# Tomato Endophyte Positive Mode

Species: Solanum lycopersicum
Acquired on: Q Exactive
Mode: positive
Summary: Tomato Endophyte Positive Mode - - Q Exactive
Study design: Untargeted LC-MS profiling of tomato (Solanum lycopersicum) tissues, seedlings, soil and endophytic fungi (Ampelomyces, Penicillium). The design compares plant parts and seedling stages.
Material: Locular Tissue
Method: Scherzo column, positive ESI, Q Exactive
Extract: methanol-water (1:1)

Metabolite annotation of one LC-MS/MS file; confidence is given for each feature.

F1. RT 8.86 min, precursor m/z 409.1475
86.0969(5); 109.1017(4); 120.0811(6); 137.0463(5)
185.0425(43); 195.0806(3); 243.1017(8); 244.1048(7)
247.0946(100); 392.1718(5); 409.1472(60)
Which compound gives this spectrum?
Likely formula C18H26O9 ([M+Na]+, ion C18H26NaO9+).
Peak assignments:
185.0425 C6H10NaO5+
243.1017 C15H15O3+
247.0946 C12H16NaO4+
409.1472 C18H26NaO9+ precursor

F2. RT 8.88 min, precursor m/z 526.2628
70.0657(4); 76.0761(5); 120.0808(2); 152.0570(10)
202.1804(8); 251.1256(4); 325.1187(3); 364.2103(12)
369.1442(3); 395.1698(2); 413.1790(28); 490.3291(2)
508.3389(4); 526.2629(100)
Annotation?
Likely formula C24H41NO10 ([M+Na]+, ion C24H41NNaO10+).
Peak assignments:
70.0657 C4H8N+
76.0761 C3H10NO+
120.0808 C8H10N+
202.1804 C11H24NO2+
251.1256 C12H20NaO4+
364.2103 C18H31NNaO5+
395.1698 C18H28NaO8+
413.1790 C18H30NaO9+
526.2629 C24H41NNaO10+ precursor

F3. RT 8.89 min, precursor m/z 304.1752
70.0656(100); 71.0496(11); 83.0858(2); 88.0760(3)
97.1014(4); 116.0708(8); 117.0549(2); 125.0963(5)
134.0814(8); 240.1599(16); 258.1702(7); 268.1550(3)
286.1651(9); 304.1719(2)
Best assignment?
Likely formula C14H25NO6 ([M+H]+, ion C14H26NO6+). Class: Fatty Acyls.
Peak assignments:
70.0656 C4H8N+
71.0496 C4H7O+
97.1014 C7H13+
116.0708 C5H10NO2+
125.0963 C8H13O+
134.0814 C5H12NO3+
240.1599 C13H22NO3+
258.1702 C13H24NO4+
286.1651 C14H24NO5+
Chance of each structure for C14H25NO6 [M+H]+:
O=C(O)CCCCCCCC(=O)NC(CCCO)C(=O)O (in silico) 0.11
none of these 0.89

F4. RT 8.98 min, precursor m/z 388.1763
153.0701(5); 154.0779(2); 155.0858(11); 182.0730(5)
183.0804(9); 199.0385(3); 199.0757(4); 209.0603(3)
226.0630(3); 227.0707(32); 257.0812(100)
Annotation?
Ion formula C21H26NO6+; adduct and structure open.
Peak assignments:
153.0701 C12H9+
155.0858 C12H11+
183.0804 C13H11O+
227.0707 C14H11O3+
257.0812 C15H13O4+

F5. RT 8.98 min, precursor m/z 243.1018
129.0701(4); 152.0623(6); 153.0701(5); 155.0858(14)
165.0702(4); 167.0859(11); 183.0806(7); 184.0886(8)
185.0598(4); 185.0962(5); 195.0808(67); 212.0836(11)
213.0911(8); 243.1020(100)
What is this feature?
Ion formula C15H15O3+; adduct and structure open.
Peak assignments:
129.0701 C10H9+
153.0701 C12H9+
155.0858 C12H11+
165.0702 C13H9+
167.0859 C13H11+
183.0806 C13H11O+
184.0886 C13H12O+•
185.0598 C12H9O2+
185.0962 C13H13O+
195.0808 C14H11O+
212.0836 C14H12O2+•
213.0911 C14H13O2+
243.1020 C15H15O3+ precursor

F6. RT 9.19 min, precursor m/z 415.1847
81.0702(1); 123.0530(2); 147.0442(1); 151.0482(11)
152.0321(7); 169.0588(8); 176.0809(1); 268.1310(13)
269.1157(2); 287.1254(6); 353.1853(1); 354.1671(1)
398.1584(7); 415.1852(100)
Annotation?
Likely formula C20H28N2O6 ([M+Na]+, ion C20H28N2NaO6+).
Peak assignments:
81.0702 C6H9+
123.0530 C4H8N2NaO+
147.0442 C9H7O2+
151.0482 C5H8N2NaO2+
152.0321 C5H7NNaO3+
169.0588 C5H10N2NaO3+
268.1310 C15H19NNaO2+
269.1157 C15H18NaO3+
353.1853 C19H26N2NaO3+
354.1671 C19H25NNaO4+
398.1584 C20H25NNaO6+
415.1852 C20H28N2NaO6+ precursor
Chance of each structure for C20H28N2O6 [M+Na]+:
CC(C=CC1(O)C(C)=CC(=O)CC1(C)C)=CC(=O)NC(CCC(N)=O)C(=O)O 0.45
none of these 0.55

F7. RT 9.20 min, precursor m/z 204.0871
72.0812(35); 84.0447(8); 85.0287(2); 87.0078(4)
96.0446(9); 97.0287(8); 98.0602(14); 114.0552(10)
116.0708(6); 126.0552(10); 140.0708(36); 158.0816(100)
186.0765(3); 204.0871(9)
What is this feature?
Level 3: related to the [M+H]+ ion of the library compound, CC(NC(CC(=O)O)C(=O)O)C(=O)O, with +CH2 -O (-1.9793 Da). Ion C8H14NO5+, neutral C8H13NO5. The link is tentative.
Peak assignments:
96.0446 C5H6NO+
98.0602 C5H8NO+
114.0552 C5H8NO2+
116.0708 C5H10NO2+
140.0708 C7H10NO2+
158.0816 C7H12NO3+
186.0765 C8H12NO4+
204.0871 C8H14NO5+ precursor

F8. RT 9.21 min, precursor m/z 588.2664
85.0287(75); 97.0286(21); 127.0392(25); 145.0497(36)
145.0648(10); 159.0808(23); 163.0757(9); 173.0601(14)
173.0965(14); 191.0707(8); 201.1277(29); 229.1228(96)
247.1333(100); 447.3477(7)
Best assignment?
Likely formula C27H38O13 ([M+NH4]+, ion C27H42NO13+).
Peak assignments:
85.0287 C4H5O2+
97.0286 C5H5O2+
127.0392 C6H7O3+
145.0497 C6H9O4+
145.0648 C10H9O+
159.0808 C11H11O+
163.0757 C10H11O2+
173.0601 C11H9O2+
173.0965 C12H13O+
191.0707 C11H11O3+
201.1277 C14H17O+
229.1228 C15H17O2+
247.1333 C15H19O3+

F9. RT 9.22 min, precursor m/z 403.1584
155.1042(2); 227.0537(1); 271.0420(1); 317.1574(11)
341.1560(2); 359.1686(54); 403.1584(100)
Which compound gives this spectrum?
Likely formula C16H28O10 ([M+Na]+, ion C16H28NaO10+).
Peak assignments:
317.1574 C13H26NaO7+
359.1686 C15H28NaO8+
403.1584 C16H28NaO10+ precursor

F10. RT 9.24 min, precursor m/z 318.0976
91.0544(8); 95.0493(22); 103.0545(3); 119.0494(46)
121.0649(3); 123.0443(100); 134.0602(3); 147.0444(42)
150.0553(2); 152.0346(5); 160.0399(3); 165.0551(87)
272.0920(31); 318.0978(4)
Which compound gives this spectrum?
Likely formula C16H15NO6 ([M+H]+, ion C16H16NO6+). Class: Carboxylic acids and derivatives.
Peak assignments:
91.0544 C7H7+
95.0493 C6H7O+
119.0494 C8H7O+
123.0443 C7H7O2+
147.0444 C9H7O2+
152.0346 C7H6NO3+
165.0551 C9H9O3+
272.0920 C15H14NO4+
318.0978 C16H16NO6+ precursor
Chance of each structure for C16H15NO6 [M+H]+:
O=C(O)c1ccc(O)c(NC(Cc2ccc(O)cc2)C(=O)O)c1 0.30
none of these 0.70

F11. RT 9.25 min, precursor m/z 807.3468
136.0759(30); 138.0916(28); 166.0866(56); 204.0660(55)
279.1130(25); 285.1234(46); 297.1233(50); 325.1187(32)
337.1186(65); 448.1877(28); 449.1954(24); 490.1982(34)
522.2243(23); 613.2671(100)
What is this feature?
Likely formula C41H50N4O13 ([M+H]+, ion C41H51N4O13+). Class: Tetrapyrroles and derivatives.
Peak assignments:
136.0759 C8H10NO+
138.0916 C8H12NO+
166.0866 C9H12NO2+
204.0660 C11H10NO3+
279.1130 C17H15N2O2+
285.1234 C16H17N2O3+
297.1233 C17H17N2O3+
325.1187 C18H17N2O4+
337.1186 C19H17N2O4+
448.1877 C25H26N3O5+
449.1954 C27H29O6+
490.1982 C27H28N3O6+
522.2243 C28H32N3O7+
Chance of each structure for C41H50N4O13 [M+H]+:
C=CC1=C(C)C(Cc2[nH]c(C3c4[nH]c(Cc5[nH]c(C=O)c(C)c5CCOC5OC(CO)C(O)C(O)C5O)c(C)c4C(=O)C3C(=O)OC)c(CCC(=O)O)c2C)NC1=O 0.47
none of these 0.53

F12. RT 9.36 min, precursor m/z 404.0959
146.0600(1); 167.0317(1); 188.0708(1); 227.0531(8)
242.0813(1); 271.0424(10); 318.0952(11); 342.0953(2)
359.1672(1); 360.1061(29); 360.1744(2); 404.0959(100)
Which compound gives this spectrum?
Likely formula C17H19NO9 ([M+Na]+, ion C17H19NNaO9+). Class: Organooxygen compounds.
Peak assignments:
227.0531 C8H12NaO6+
271.0424 C9H12NaO8+
318.0952 C14H17NNaO6+
342.0953 C16H17NNaO6+
360.1061 C16H19NNaO7+
404.0959 C17H19NNaO9+ precursor

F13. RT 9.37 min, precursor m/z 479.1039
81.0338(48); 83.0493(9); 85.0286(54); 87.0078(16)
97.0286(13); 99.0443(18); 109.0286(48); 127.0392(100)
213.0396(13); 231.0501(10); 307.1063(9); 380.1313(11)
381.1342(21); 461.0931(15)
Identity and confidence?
Tentative composition C18H23O15+.
Peak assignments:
81.0338 C5H5O+
83.0493 C5H7O+
85.0286 C4H5O2+
87.0078 C3H3O3+
97.0286 C5H5O2+
99.0443 C5H7O2+
109.0286 C6H5O2+
127.0392 C6H7O3+
213.0396 C9H9O6+
231.0501 C9H11O7+
461.0931 C18H21O14+

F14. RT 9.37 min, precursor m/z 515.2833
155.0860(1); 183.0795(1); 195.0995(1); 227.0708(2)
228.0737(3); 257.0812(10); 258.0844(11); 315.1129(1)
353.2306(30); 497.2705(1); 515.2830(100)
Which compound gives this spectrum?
Likely formula C24H44O10 ([M+Na]+, ion C24H44NaO10+).
Peak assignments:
227.0708 C14H11O3+
257.0812 C15H13O4+
353.2306 C18H34NaO5+
515.2830 C24H44NaO10+ precursor

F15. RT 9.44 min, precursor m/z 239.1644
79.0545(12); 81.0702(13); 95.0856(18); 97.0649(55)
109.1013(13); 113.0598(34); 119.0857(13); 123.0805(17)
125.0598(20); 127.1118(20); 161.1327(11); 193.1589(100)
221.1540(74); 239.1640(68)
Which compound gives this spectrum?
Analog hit: 2-(6-hydroxy-6-methyloctyl)-2H-furan-5-one | CCC(C)(O)CCCCCC1C=CC(=O)O1 | [M+H-H2O]+ | delta +30.0106 | +CH2O. Ion formula C14H23O3+. Treat the relationship as a lead only.
Peak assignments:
79.0545 C6H7+
81.0702 C6H9+
95.0856 C7H11+
97.0649 C6H9O+
109.1013 C8H13+
113.0598 C6H9O2+
119.0857 C9H11+
123.0805 C8H11O+
125.0598 C7H9O2+
127.1118 C8H15O+
193.1589 C13H21O+
221.1540 C14H21O2+
239.1640 C14H23O3+ precursor

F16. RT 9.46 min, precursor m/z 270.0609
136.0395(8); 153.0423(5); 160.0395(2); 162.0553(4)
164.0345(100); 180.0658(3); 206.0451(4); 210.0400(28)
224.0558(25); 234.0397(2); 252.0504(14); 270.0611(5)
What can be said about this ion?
Likely formula C11H11NO7 ([M+H]+, ion C11H12NO7+). Class: Carboxylic acids and derivatives.
Peak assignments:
136.0395 C7H6NO2+
164.0345 C8H6NO3+
206.0451 C10H8NO4+
210.0400 C9H8NO5+
224.0558 C10H10NO5+
252.0504 C11H10NO6+
270.0611 C11H12NO7+ precursor
Chance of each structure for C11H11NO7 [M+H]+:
O=C(O)CC(Nc1cc(C(=O)O)ccc1O)C(=O)O 0.49
none of these 0.51

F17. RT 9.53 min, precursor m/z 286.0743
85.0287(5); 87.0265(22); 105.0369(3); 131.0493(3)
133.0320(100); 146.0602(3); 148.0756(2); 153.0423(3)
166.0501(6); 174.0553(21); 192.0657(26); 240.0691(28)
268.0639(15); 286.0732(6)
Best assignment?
Likely formula C12H15NO5S ([M+H]+, ion C12H16NO5S+).
Peak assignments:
85.0287 C4H5O2+
87.0265 C4H7S+
133.0320 C5H9O2S+
166.0501 C8H8NO3+
174.0553 C10H8NO2+
192.0657 C10H10NO3+
240.0691 C11H14NO3S+
268.0639 C12H14NO4S+
286.0732 C12H16NO5S+ precursor
Chance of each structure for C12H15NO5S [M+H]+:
CSCCC(Nc1cc(C(=O)O)ccc1O)C(=O)O (in silico) 0.17
CSCCC(Nc1c(O)cccc1C(=O)O)C(=O)O (in silico) 0.03
none of these 0.80

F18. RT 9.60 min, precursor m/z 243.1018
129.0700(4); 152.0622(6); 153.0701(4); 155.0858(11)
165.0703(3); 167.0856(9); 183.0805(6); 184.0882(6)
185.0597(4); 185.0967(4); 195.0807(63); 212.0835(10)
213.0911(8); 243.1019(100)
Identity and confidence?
Ion formula C15H15O3+; adduct and structure open.
Peak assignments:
129.0700 C10H9+
153.0701 C12H9+
155.0858 C12H11+
165.0703 C13H9+
167.0856 C13H11+
183.0805 C13H11O+
185.0597 C12H9O2+
185.0967 C13H13O+
195.0807 C14H11O+
212.0835 C14H12O2+•
213.0911 C14H13O2+
243.1019 C15H15O3+ precursor

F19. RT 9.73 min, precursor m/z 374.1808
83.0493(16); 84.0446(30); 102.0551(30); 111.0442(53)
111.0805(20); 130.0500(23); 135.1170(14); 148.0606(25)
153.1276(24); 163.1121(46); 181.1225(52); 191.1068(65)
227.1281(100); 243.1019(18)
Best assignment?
Ion formula C17H28NO8+; adduct and structure open. Class: Carboxylic acids and derivatives.
Peak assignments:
83.0493 C5H7O+
84.0446 C4H6NO+
102.0551 C4H8NO2+
111.0442 C6H7O2+
111.0805 C7H11O+
130.0500 C5H8NO3+
135.1170 C10H15+
148.0606 C5H10NO4+
153.1276 C10H17O+
163.1121 C11H15O+
181.1225 C11H17O2+
191.1068 C12H15O2+
227.1281 C12H19O4+
243.1019 C15H15O3+

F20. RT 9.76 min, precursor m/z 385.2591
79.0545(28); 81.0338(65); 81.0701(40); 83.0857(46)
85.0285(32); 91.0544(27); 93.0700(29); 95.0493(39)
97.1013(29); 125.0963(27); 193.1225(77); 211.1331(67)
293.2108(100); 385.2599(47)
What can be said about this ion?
Ion formula C21H37O6+; adduct and structure open.
Peak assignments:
79.0545 C6H7+
81.0338 C5H5O+
81.0701 C6H9+
83.0857 C6H11+
85.0285 C4H5O2+
91.0544 C7H7+
93.0700 C7H9+
95.0493 C6H7O+
97.1013 C7H13+
125.0963 C8H13O+
193.1225 C12H17O2+
211.1331 C12H19O3+
293.2108 C18H29O3+
385.2599 C21H37O6+ precursor

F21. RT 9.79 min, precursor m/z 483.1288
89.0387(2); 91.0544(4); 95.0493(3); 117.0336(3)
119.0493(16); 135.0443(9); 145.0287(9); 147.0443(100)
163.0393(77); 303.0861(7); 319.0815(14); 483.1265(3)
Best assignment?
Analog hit: 4-Caffeoyl-5-feruloylquinic acid | COc1cc(C=CC(=O)OC2CC(O)(C(=O)O)CC(O)C2OC(=O)C=Cc2ccc(O)c(O)c2)ccc1O | [M+H-H2O]+ | delta -30.0106 | -CH2O. Ion formula C25H23O10+. The scaffold is a hypothesis.
Peak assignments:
89.0387 C7H5+
117.0336 C8H5O+
135.0443 C8H7O2+
145.0287 C9H5O2+
147.0443 C9H7O2+
163.0393 C9H7O3+
303.0861 C16H15O6+
319.0815 C16H15O7+
483.1265 C25H23O10+ precursor

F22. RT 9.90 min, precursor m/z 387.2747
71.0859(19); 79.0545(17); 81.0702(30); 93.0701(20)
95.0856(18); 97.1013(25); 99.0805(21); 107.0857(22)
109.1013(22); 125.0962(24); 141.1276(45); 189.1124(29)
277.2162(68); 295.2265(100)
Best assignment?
Likely formula C21H38O6 ([M+H]+, ion C21H39O6+).
Peak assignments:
71.0859 C5H11+
79.0545 C6H7+
81.0702 C6H9+
93.0701 C7H9+
95.0856 C7H11+
97.1013 C7H13+
99.0805 C6H11O+
107.0857 C8H11+
109.1013 C8H13+
125.0962 C8H13O+
141.1276 C9H17O+
189.1124 C9H17O4+
277.2162 C18H29O2+
295.2265 C18H31O3+

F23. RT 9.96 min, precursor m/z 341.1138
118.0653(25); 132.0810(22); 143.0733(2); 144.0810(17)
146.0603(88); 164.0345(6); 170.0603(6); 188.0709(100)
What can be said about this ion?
Likely formula C18H16N2O5 ([M+H]+, ion C18H17N2O5+). Class: Carboxylic acids and derivatives.
Peak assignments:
118.0653 C8H8N+
132.0810 C9H10N+
144.0810 C10H10N+
146.0603 C9H8NO+
164.0345 C8H6NO3+
170.0603 C11H8NO+
188.0709 C11H10NO2+
Chance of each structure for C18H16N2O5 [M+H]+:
O=C(O)c1ccc(O)c(NC(Cc2c[nH]c3ccccc23)C(=O)O)c1 0.21
none of these 0.79

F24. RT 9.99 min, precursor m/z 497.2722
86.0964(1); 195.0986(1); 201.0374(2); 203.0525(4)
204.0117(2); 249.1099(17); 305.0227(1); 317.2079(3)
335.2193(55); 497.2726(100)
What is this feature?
Likely formula C24H42O9 ([M+Na]+, ion C24H42NaO9+).
Peak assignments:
203.0525 C6H12NaO6+
249.1099 C12H18NaO4+
317.2079 C18H30NaO3+
335.2193 C18H32NaO4+
497.2726 C24H42NaO9+ precursor

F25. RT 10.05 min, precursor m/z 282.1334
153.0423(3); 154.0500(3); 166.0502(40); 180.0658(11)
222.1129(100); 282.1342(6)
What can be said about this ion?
Tentative composition C14H20NO5+. Class: Carboxylic acids and derivatives.
Peak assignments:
166.0502 C8H8NO3+
180.0658 C9H10NO3+
222.1129 C12H16NO3+
282.1342 C14H20NO5+ precursor

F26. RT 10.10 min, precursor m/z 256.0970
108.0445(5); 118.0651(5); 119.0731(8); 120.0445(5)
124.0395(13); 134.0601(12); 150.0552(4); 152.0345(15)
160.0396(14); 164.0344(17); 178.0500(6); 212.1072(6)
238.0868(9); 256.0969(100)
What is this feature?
Ion formula C15H14NO3+; adduct and structure open.
Peak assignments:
108.0445 C6H6NO+
118.0651 C8H8N+
119.0731 C8H9N+•
120.0445 C7H6NO+
124.0395 C6H6NO2+
134.0601 C8H8NO+
150.0552 C8H8NO2+
152.0345 C7H6NO3+
160.0396 C9H6NO2+
164.0344 C8H6NO3+
178.0500 C9H8NO3+
212.1072 C14H14NO+
238.0868 C15H12NO2+
256.0969 C15H14NO3+ precursor

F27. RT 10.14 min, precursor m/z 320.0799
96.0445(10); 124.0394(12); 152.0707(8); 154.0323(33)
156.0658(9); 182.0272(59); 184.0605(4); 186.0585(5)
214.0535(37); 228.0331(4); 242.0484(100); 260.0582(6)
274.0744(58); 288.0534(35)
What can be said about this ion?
Likely formula C12H17NO7S ([M+H]+, ion C12H18NO7S+). Class: Carboxylic acids and derivatives.
Peak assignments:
96.0445 C5H6NO+
124.0394 C6H6NO2+
152.0707 C8H10NO2+
154.0323 C7H8NOS+
156.0658 C7H10NO3+
182.0272 C8H8NO2S+
186.0585 C8H12NO2S+
214.0535 C9H12NO3S+
228.0331 C9H10NO4S+
242.0484 C10H12NO4S+
260.0582 C10H14NO5S+
274.0744 C11H16NO5S+
288.0534 C11H14NO6S+

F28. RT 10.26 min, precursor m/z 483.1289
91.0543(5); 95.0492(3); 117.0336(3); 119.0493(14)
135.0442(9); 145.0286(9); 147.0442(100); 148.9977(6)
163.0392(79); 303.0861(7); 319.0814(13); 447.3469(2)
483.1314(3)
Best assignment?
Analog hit: 4-Caffeoyl-5-feruloylquinic acid | COc1cc(C=CC(=O)OC2CC(O)(C(=O)O)CC(O)C2OC(=O)C=Cc2ccc(O)c(O)c2)ccc1O | [M+H-H2O]+ | delta -30.0106 | -CH2O. Ion formula C25H23O10+. The link is tentative.
Peak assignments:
117.0336 C8H5O+
135.0442 C8H7O2+
145.0286 C9H5O2+
147.0442 C9H7O2+
163.0392 C9H7O3+
303.0861 C16H15O6+
319.0814 C16H15O7+
483.1314 C25H23O10+ precursor

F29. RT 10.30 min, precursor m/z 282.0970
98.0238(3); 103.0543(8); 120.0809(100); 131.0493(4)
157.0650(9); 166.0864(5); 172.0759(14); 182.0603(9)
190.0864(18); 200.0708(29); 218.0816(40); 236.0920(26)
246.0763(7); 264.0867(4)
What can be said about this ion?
Likely formula C13H15NO6 ([M+H]+, ion C13H16NO6+). Class: Carboxylic acids and derivatives.
Peak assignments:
103.0543 C8H7+
120.0809 C8H10N+
131.0493 C9H7O+
157.0650 C11H9O+
166.0864 C9H12NO2+
172.0759 C11H10NO+
182.0603 C12H8NO+
190.0864 C11H12NO2+
200.0708 C12H10NO2+
218.0816 C12H12NO3+
236.0920 C12H14NO4+
246.0763 C13H12NO4+
264.0867 C13H14NO5+
Chance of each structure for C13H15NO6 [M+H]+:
O=C(O)CC(O)C(=O)NC(Cc1ccccc1)C(=O)O (in silico) 0.15
O=C(CC(O)C(=O)O)NC(Cc1ccccc1)C(=O)O (in silico) 0.07
none of these 0.78

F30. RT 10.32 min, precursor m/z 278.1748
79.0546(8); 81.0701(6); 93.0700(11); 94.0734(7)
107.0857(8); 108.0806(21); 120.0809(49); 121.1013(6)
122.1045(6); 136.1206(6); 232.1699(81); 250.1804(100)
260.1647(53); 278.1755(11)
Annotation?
Likely formula C16H23NO3 ([M+H]+, ion C16H24NO3+).
Peak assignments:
79.0546 C6H7+
81.0701 C6H9+
93.0700 C7H9+
107.0857 C8H11+
108.0806 C7H10N+
120.0809 C8H10N+
121.1013 C9H13+
232.1699 C15H22NO+
250.1804 C15H24NO2+
260.1647 C16H22NO2+
278.1755 C16H24NO3+ precursor
